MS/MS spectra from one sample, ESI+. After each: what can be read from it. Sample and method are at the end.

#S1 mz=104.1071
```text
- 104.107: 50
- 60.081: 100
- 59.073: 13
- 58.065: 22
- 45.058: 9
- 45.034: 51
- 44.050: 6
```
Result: Putatively Choline (C5H14NO, [M]+): C[N+](C)(C)CCO. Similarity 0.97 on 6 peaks. Elutes at 4.6 min.
Annotated peaks: 44.050: C2H6N+ (C3H8O lost); 45.034: C2H5O+ (C3H9N lost); 58.065: C3H8N+ dimethyliminium; 60.081: C3H10N+ protonated trimethylamine; 104.107: precursor

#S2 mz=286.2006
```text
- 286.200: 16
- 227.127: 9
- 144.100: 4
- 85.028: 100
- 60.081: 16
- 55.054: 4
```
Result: Ion formula C15H28NO4+; adduct and structure open. Class: Fatty Acyls. (p = 1.00). Elutes at 4.7 min.
Annotated peaks: 55.054: C4H7+; 60.081: C3H10N+; 85.028: C4H5O2+; 227.127: C12H19O4+ (C3H9N lost); 286.200: precursor

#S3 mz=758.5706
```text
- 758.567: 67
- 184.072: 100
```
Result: Lipid: PC 34:2 (C42H80NO8P, [M+H]+). Only the total of carbons and double bonds is known. Elutes at 4.7 min.
Annotated peaks: 184.072: C5H15NO4P+; 758.567: precursor

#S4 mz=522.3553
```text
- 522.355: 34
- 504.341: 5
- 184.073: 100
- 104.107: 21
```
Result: Lipid: LPC 18:1 (C26H52NO7P, [M+H]+). Double-bond position and branching are not determined. Elutes at 4.9 min.
Annotated peaks: 104.107: C5H14NO+; 184.073: C5H15NO4P+; 504.341: C26H51NO6P+ (H2O lost); 522.355: precursor

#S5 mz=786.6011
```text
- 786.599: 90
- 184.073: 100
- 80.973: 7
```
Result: Level 3: PC 36:2 | C44H84NO8P | [M+H]+. Elutes at 5.0 min.
Annotated peaks: 80.973: H2O3P+; 184.073: C5H15NO4P+; 786.599: precursor

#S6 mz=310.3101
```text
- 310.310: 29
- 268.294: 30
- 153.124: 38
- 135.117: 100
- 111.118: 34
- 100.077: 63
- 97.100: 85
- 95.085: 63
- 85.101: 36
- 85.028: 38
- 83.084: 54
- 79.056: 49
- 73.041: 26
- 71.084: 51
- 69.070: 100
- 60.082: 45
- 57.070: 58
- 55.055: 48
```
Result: Ion formula C20H40NO+; adduct and structure open. (p = 0.99). Elutes at 5.1 min.
Annotated peaks: 55.055: C4H7+; 57.070: C4H9+; 69.070: C5H9+; 85.101: C6H13+; 95.085: C7H11+; 97.100: C7H13+; 111.118: C8H15+ (C12H25NO lost); 135.117: C10H15+ (C10H25NO lost); 310.310: precursor

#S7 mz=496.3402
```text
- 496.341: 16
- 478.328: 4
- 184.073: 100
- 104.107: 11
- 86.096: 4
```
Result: lysophosphatidylcholine; LPC 16:0; C24H50NO7P; [M+H]+. Branching and the place of the chain on the backbone are not determined. Elutes at 5.1 min.
Annotated peaks: 86.096: C5H12N+; 104.107: C5H14NO+; 184.073: C5H15NO4P+; 478.328: C24H49NO6P+ (H2O lost); 496.341: precursor

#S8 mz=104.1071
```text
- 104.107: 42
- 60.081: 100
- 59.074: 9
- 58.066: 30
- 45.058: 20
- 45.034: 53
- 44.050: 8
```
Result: Level 2: Choline | C5H14NO | [M]+ | C[N+](C)(C)CCO. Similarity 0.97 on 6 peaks. Elutes at 5.2 min.
Annotated peaks: 44.050: C2H6N+ (C3H8O lost); 45.034: C2H5O+ (C3H9N lost); 58.066: C3H8N+ dimethyliminium; 60.081: C3H10N+ protonated trimethylamine; 104.107: precursor

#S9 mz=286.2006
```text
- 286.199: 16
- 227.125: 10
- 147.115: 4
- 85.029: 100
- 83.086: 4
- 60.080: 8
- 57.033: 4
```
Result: Lipid: CAR 8:1 (C15H27NO4, [M+H]+). Elutes at 5.2 min.
Annotated peaks: 57.033: C3H5O+; 60.080: C3H10N+; 83.086: C6H11+; 85.029: C4H5O2+; 286.199: precursor

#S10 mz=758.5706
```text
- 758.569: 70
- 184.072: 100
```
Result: Lipid: PC 34:2 (C42H80NO8P, [M+H]+). Elutes at 5.3 min.
Annotated peaks: 184.072: C5H15NO4P+; 758.569: precursor

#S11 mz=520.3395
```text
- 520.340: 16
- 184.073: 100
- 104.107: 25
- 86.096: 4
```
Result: [M+H]+ of LPC 18:2, C26H50NO7P (rule-based lipid annotation). The chain is known only by its carbons and double bonds. Elutes at 5.4 min.
Annotated peaks: 86.096: C5H12N+; 104.107: C5H14NO+; 184.073: C5H15NO4P+; 520.340: precursor

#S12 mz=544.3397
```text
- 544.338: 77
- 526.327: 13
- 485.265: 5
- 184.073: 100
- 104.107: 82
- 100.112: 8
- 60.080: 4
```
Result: Lipid LPC 20:4 (C28H50NO7P, [M+H]+); chains and positions are not fixed. (p = 0.97). Elutes at 5.5 min.
Annotated peaks: 60.080: C3H10N+; 100.112: C6H14N+; 104.107: C5H14NO+; 184.073: C5H15NO4P+; 485.265: C25H42O7P+ (C3H9N lost); 526.327: C28H49NO6P+ (H2O lost); 544.338: precursor

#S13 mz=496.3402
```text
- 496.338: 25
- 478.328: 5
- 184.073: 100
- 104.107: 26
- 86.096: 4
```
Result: Lipid: LPC 16:0 (C24H50NO7P, [M+H]+). The spectrum gives chain length, not branching or attachment site. Elutes at 5.7 min.
Annotated peaks: 86.096: C5H12N+; 104.107: C5H14NO+; 184.073: C5H15NO4P+; 478.328: C24H49NO6P+ (H2O lost); 496.338: precursor

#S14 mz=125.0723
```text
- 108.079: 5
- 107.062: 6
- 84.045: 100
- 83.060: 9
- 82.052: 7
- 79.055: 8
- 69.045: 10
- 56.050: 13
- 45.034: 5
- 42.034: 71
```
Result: Ion formula C6H9N2O+; adduct and structure open. (p = 0.91). Elutes at 5.8 min.
Annotated peaks: 42.034: C2H4N+ (C4H5NO lost); 45.034: C2H5O+ (C4H4N2 lost); 56.050: C3H6N+ (C3H3NO lost); 69.045: C3H5N2+ (C3H4O lost); 83.060: C4H7N2+ (C2H2O lost); 84.045: C4H6NO+ (C2H3N lost)

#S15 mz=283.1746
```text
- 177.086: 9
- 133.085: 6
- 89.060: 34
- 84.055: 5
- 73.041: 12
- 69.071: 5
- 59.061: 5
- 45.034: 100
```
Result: [M+H]+ of C12H26O7: Hexaethylene glycol, OCCOCCOCCOCCOCCOCCO, or an isomer much like it. Class: Organooxygen compounds. (p = 0.93). Elutes at 5.9 min.
Chance of each structure for C12H26O7 [M+H]+: Hexaethylene glycol, OCCOCCOCCOCCOCCOCCO, p=47%; other, p=53%
Annotated peaks: 45.034: C2H5O+; 69.071: C5H9+; 89.060: C4H9O2+ (C8H18O5 lost); 133.085: C6H13O3+ (C6H14O4 lost)

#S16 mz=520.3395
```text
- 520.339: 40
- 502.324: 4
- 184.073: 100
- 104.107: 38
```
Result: Fragments are those of a lysophosphatidylcholine. Mass fits LPC 18:2, C26H50NO7P, as [M+H]+. Double-bond position and branching are not determined. Elutes at 6.0 min.
Annotated peaks: 104.107: C5H14NO+; 184.073: C5H15NO4P+; 520.339: precursor

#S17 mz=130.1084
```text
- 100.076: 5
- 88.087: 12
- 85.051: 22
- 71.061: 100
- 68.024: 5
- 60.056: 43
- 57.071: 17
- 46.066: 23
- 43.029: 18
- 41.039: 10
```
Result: Likely formula C4H11N5 ([M+H]+, ion C4H12N5+). Class: Organonitrogen compounds. (p = 0.95). Elutes at 6.2 min.
Annotated peaks: 46.066: C2H8N+ (C2H4N4 lost); 71.061: C3H7N2+ (CH5N3 lost); 88.087: C3H10N3+ (CH2N2 lost)

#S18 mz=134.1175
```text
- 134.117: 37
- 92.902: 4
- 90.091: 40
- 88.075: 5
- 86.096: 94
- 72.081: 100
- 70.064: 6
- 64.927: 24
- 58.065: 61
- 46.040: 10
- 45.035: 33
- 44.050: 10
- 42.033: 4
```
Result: Ion formula C6H16NO2+; adduct and structure open. (p = 1.00). Elutes at 6.9 min.
Chance of each structure: bis(2-hydroxyethyl)-dimethylazanium, C[N+](C)(CCO)CCO as [M]+, p=25%; diethyl-hydroxy-(2-hydroxyethyl)azanium, CC[N+](O)(CC)CCO as [M]+, p=11%; Ethyl diethanolamine, CCN(CCO)CCO as [M]+, p=4%; other, p=60%
Annotated peaks: 42.033: C2H4N+ (C4H12O2 lost); 44.050: C2H6N+ (C4H10O2 lost); 58.065: C3H8N+ (C3H8O2 lost); 72.081: C4H10N+ (C2H6O2 lost); 86.096: C5H12N+ (CH4O2 lost); 88.075: C4H10NO+ (C2H6O lost); 90.091: C4H12NO+ (C2H4O lost); 134.117: precursor

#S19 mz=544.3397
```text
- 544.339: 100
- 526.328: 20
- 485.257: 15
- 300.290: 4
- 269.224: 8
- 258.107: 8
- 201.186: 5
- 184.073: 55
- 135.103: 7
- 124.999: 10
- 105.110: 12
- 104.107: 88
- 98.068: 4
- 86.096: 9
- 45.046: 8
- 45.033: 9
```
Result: Lipid: LPC 20:4 (C28H50NO7P, [M+H]+). Double-bond position and branching are not determined. Elutes at 7.2 min.
Annotated peaks: 45.033: C2H5O+; 86.096: C5H12N+; 104.107: C5H14NO+; 124.999: C2H6O4P+; 184.073: C5H15NO4P+; 300.290: C18H38NO2+; 526.328: C28H49NO6P+ (H2O lost); 544.339: precursor

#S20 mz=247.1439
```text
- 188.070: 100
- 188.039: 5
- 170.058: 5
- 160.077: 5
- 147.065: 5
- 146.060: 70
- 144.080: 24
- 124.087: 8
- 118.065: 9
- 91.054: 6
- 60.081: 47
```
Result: Hypaphorine, C14H18N2O2, [M+H]+, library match (level 2). SMILES C(=O)([O-])C(Cc1c[nH]c2ccccc12)[N+](C)(C)C Isomers are not excluded. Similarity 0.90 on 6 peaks. Elutes at 7.8 min.
Annotated peaks: 60.081: C3H10N+ protonated trimethylamine; 118.065: C8H8N+ (C6H11NO2 lost); 144.080: C10H10N+ (C4H9NO2 lost); 146.060: C9H8NO+ (C5H11NO lost); 188.070: C11H10NO2+ (C3H9N lost)

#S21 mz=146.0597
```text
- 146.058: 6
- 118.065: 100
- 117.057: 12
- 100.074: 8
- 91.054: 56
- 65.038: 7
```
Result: Ion formula C9H8NO+; adduct and structure open. (p = 1.00). Elutes at 7.9 min.
Annotated peaks: 65.038: C5H5+ (C4H3NO lost); 91.054: C7H7+ (C2HNO lost); 117.057: C8H7N+•; 118.065: C8H8N+ (CO lost)

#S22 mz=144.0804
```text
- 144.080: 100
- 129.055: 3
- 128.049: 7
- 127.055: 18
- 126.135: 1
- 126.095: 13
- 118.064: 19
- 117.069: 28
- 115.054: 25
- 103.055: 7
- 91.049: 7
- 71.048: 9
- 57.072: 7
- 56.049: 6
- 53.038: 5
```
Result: Ion formula C10H10N+; adduct and structure open. (p = 1.00). Elutes at 8.1 min.
Annotated peaks: 53.038: C4H5+ (C6H5N lost); 56.049: C3H6N+ (C7H4 lost); 115.054: C9H7+ (CH3N lost); 117.069: C9H9+ (HCN lost); 118.064: C8H8N+ (C2H2 lost); 127.055: C10H7+ (NH3 lost); 128.049: C9H6N+ (CH4 lost); 144.080: precursor

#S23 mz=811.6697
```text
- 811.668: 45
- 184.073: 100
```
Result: [M+H]+ of SM 42:3;O2, C47H91N2O6P (rule-based lipid annotation). Elutes at 8.3 min.
Annotated peaks: 184.073: C5H15NO4P+; 811.668: precursor

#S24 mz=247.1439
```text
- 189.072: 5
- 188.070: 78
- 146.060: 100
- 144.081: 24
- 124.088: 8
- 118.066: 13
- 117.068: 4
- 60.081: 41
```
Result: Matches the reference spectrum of Hypaphorine. Formula C14H18N2O2, ion [M+H]+, structure C[N+](C)(C)C(Cc1c[nH]c2ccccc12)C(=O)[O-]. Compound class: Carboxylic acids and derivatives. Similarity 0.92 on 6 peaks. Elutes at 8.4 min.
Annotated peaks: 60.081: C3H10N+ protonated trimethylamine; 118.066: C8H8N+ (C6H11NO2 lost); 144.081: C10H10N+ (C4H9NO2 lost); 146.060: C9H8NO+ (C5H11NO lost); 188.070: C11H10NO2+ (C3H9N lost)

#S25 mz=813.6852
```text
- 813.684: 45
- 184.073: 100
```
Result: Likely formula C47H93N2O6P ([M+H]+, ion C47H94N2O6P+). Class: Sphingolipids. (p = 0.97). Elutes at 8.8 min.
Annotated peaks: 184.073: C5H15NO4P+; 813.684: precursor

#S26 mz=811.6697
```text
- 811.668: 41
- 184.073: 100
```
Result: Lipid SM 42:3;O2 (C47H91N2O6P, [M+H]+); chains and positions are not fixed. (p = 0.98). Elutes at 8.9 min.
Annotated peaks: 184.073: C5H15NO4P+; 811.668: precursor

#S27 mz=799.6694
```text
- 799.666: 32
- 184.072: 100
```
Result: Lipid SM 41:2;O2 (C46H91N2O6P, [M+H]+); chains and positions are not fixed. (p = 0.99). Elutes at 9.1 min.
Annotated peaks: 184.072: C5H15NO4P+; 799.666: precursor

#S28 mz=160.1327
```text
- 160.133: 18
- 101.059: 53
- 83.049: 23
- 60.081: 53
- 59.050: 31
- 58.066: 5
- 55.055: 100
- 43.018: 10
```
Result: [M]+ of 5-Aminovaleric acid betaine (C8H18NO2); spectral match. C[N+](C)(C)CCCCC(=O)O. Elutes at 9.2 min.
Annotated peaks: 43.018: C2H3O+ (C6H15NO lost); 55.055: C4H7+ (C4H11NO2 lost); 58.066: C3H8N+ dimethyliminium; 59.050: C3H7O+ (C5H11NO lost); 60.081: C3H10N+ protonated trimethylamine; 83.049: C5H7O+ (C3H11NO lost); 101.059: C5H9O2+ (C3H9N lost); 160.133: precursor

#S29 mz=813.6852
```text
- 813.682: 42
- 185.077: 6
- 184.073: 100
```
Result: SM 42:2;O2, C47H93N2O6P, [M+H]+; sphingomyelin by its class-specific fragments. Only the total of carbons and double bonds is known. Elutes at 9.3 min.
Annotated peaks: 184.073: C5H15NO4P+; 813.682: precursor

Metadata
Sample origin: Homo sapiens
Mass spectrometer: 6545 Q-TOF LC/MS
Dose: 2 uL injection
Dataset: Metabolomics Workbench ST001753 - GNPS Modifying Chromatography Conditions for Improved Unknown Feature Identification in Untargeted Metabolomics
